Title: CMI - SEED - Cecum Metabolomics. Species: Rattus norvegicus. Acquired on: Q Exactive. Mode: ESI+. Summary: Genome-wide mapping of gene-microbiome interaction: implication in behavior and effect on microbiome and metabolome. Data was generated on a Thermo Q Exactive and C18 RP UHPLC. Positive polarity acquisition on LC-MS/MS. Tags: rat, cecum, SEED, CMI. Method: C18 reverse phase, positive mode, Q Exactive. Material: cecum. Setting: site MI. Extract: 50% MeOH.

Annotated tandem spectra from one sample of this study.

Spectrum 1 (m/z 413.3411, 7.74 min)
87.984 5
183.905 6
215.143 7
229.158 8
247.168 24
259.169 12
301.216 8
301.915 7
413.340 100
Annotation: The ion is C28H45O2+. Estimated probability 0.93.
Fragment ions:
- 413.340 precursor
- 301.216 C20H29O2+
- 259.169 C17H23O2+
- 247.168 C16H23O2+
- 229.158 C16H21O+
- 215.143 C15H19O+
Chance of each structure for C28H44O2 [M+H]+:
- (4-hexylcyclohexyl) 4-(4-propylcyclohexyl)benzoate, CCCCCCC1CCC(OC(=O)c2ccc(C3CCC(CCC)CC3)cc2)CC1 22%
- C=C1CCC2C(C)(CCCC)C(CC)CCC2(C)C1C=CC1=C(CCC)COC1=O 7%
- other 71%

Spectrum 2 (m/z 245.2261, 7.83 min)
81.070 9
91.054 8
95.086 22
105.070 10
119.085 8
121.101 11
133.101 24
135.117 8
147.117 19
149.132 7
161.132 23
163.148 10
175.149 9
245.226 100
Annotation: The ion is C18H29+. Estimated probability 1.00.
Fragment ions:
- 245.226 precursor
- 175.149 C13H19+
- 163.148 C12H19+
- 161.132 C12H17+
- 149.132 C11H17+
- 147.117 C11H15+
- 135.117 C10H15+
- 133.101 C10H13+
- 121.101 C9H13+
- 119.085 C9H11+
- 105.070 C8H9+
- 95.086 C7H11+
- 91.054 C7H7+
- 81.070 C6H9+

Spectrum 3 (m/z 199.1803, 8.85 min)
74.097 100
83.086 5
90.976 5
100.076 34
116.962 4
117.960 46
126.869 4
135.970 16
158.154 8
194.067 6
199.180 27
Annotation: Ion C11H23N2O+, likely [M+H]+ of C11H22N2O; structure open. Estimated probability 0.98.
Fragment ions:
- 199.180 precursor
- 158.154 C9H20NO+
- 100.076 C5H10NO+
- 83.086 C6H11+
- 74.097 C4H12N+
Chance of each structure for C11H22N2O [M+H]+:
- 3-cyclohexyl-1,1-diethylurea, CCN(CC)C(=O)NC1CCCCC1 35%
- other 65%
